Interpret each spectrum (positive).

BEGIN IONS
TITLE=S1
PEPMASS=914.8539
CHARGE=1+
184.073 2
599.502 14
615.570 5 C41H75O3+
617.586 100 C41H77O3+
619.601 7 C41H79O3+
758.569 10
897.826 26 C59H109O5+
914.852 74 C59H112NO5+ precursor
END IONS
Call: C59H112NO5+; most likely C59H108O5 as [M+NH4]+. No structure assigned. Class: Glycerolipids. (p = 0.92). tR 11.1 min.

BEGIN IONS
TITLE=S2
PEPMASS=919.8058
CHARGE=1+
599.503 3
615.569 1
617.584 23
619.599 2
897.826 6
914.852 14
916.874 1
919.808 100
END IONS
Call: Tentative composition C59H108NaO5+. tR 11.1 min.

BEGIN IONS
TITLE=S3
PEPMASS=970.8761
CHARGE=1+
575.503 3
599.502 6 C39H67O4+
601.517 44 C39H69O4+
603.536 4
629.546 5 C41H73O4+
631.564 7 C41H75O4+
659.595 47 C43H79O4+
661.611 47 C43H81O4+
673.609 7 C44H81O4+
685.609 3
941.848 6 C61H113O6+
953.851 3
958.876 100
END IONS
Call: The ion is C62H116NO6+. (p = 1.00). tR 11.2 min.

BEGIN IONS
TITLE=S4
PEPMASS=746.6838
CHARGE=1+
135.116 2
147.115 4
175.150 3
184.075 2
215.183 4
293.247 3
369.351 100 C27H45+
656.625 3
661.405 2
661.584 65
746.675 36 C51H88NO2+ precursor
END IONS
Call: The ion is C51H88NO2+. (p = 1.00). tR 11.2 min.

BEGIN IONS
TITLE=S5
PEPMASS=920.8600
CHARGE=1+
369.349 3
549.487 3
551.503 2
563.501 2
577.516 19 C37H69O4+
579.531 29 C37H71O4+
591.533 4 C38H71O4+
593.581 2
594.580 4 C38H76NO3+
595.582 3
605.561 3
607.565 67 C39H75O4+
619.569 6 C40H75O4+
621.582 33 C40H77O4+
633.576 3
635.598 2
647.595 27 C42H79O4+
649.612 7 C42H81O4+
661.601 5
675.632 3
894.732 2
894.847 100 C56H112NO6+
895.810 19
END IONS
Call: The ion is C58H114NO6+. Class: Glycerolipids. (p = 0.99). tR 11.3 min.

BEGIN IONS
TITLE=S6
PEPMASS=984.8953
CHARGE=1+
263.237 1
577.519 1
599.502 20 C39H67O4+
621.579 1
647.596 1
685.613 1 C45H81O4+
687.628 33 C45H83O4+
689.644 1 C45H85O4+
894.851 1
920.811 8
920.859 5 C58H114NO6+
949.850 1
967.866 9 C63H115O6+
984.895 100 C63H118NO6+ precursor
END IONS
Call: [M+NH4]+ of TG 60:4, C63H114O6 (rule-based lipid annotation). tR 11.3 min.

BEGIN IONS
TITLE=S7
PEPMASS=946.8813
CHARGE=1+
575.501 29 C37H67O4+
589.552 13 C39H73O3+
591.567 28 C39H75O3+
593.585 100 C39H77O3+
603.533 10 C39H71O4+
617.586 64 C41H77O3+
619.599 3
647.597 4
649.611 12 C42H81O4+
673.612 10 C44H81O4+
873.828 5 C57H109O5+
890.850 34 C57H112NO5+
946.877 73 C60H116NO6+ precursor
END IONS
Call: The ion is C60H116NO6+. Class: Glycerolipids. (p = 0.98). tR 11.3 min.

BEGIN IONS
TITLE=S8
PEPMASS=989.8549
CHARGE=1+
575.501 16
591.572 4
593.583 10 C39H77O3+
603.530 5
617.583 13
647.594 3
649.612 12
671.605 3
673.613 13
673.648 3
869.796 4
890.857 12
946.820 13
946.874 44
951.833 100
989.846 92 C63H114NaO6+ precursor
END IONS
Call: Tentative composition C63H114NaO6+. tR 11.3 min.

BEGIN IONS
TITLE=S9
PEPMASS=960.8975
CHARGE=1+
263.237 1
575.503 19 C37H67O4+
577.519 1 C37H69O4+
603.533 9 C39H71O4+
631.564 2 C41H75O4+
633.580 1
635.596 1 C41H79O4+
659.597 3 C43H79O4+
661.611 11 C43H81O4+
663.627 21 C43H83O4+
687.628 18 C45H83O4+
689.639 1
934.878 4 C59H116NO6+
943.866 1
960.896 100 C61H118NO6+ precursor
END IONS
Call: The ion is C61H118NO6+. Class: Glycerolipids. (p = 1.00). tR 11.4 min.

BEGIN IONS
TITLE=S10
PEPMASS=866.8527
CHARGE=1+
492.408 5
551.501 10
565.553 8 C37H73O3+
579.533 21
593.586 100 C39H77O3+
621.617 3
849.825 9 C55H109O5+
866.840 55
END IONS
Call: Tentative composition C55H112NO5+. tR 11.5 min.

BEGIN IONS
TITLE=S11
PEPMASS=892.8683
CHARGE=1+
565.554 4
577.517 19
591.570 14 C39H75O3+
593.587 100 C39H77O3+
605.550 5
619.603 90 C41H79O3+
621.618 3
871.806 14
875.842 14 C57H111O5+
892.869 73 C57H114NO5+ precursor
END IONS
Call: The ion is C57H114NO5+. Class: Glycerolipids. (p = 1.00). tR 11.5 min.

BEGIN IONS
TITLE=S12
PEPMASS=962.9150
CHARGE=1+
413.264 3
413.291 1
478.388 20 C29H52NO4+
549.486 1
577.518 28 C37H69O4+
605.555 2 C39H73O4+
633.578 3 C41H77O4+
635.592 1
661.606 3
663.626 27 C43H83O4+
689.640 20 C45H85O4+
691.664 2 C45H87O4+
945.897 1
959.811 1
962.909 100 C61H120NO6+ precursor
END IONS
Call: The ion is C61H120NO6+. (p = 1.00). tR 11.7 min.

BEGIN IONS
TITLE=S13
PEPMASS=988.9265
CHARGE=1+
263.236 1
575.502 8 C37H67O4+
603.533 16 C39H71O4+
631.565 2 C41H75O4+
659.595 2 C43H79O4+
687.627 6 C45H83O4+
689.643 21 C45H85O4+
691.658 15 C45H87O4+
715.658 8 C47H87O4+
971.897 1 C63H119O6+
985.757 1
988.925 100 C63H122NO6+ precursor
END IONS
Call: triacylglycerol; TG 60:2; C63H118O6; [M+NH4]+. tR 11.7 min.

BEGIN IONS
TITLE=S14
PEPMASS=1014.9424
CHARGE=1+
601.518 25 C39H69O4+
629.549 2 C41H73O4+
687.629 2 C45H83O4+
715.659 21 C47H87O4+
717.675 22 C47H89O4+
741.674 1
979.910 1
997.914 3 C65H121O6+
1014.943 100 C65H124NO6+ precursor
END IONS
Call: Level 3: TG 62:3 | C65H120O6 | [M+NH4]+. tR 11.8 min.

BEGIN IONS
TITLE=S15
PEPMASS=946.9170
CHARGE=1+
537.394 6
575.503 4
577.519 3
589.555 4 C39H73O3+
603.534 10
605.549 3
617.586 11 C41H77O3+
619.601 14 C41H79O3+
621.615 2
631.566 8
645.617 20 C43H81O3+
647.633 78 C43H83O3+
649.648 71 C43H85O3+
659.600 2
673.647 28 C45H85O3+
675.663 3
929.888 14 C61H117O5+
946.915 100 C61H120NO5+ precursor
END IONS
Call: Tentative composition C61H120NO5+. tR 11.9 min.

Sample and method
Species: Mus musculus
Preparation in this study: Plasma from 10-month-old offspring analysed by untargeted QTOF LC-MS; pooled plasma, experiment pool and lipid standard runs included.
Treatment: maternal control diet plus BPA
Material: plasma
Time: 10 months
Title: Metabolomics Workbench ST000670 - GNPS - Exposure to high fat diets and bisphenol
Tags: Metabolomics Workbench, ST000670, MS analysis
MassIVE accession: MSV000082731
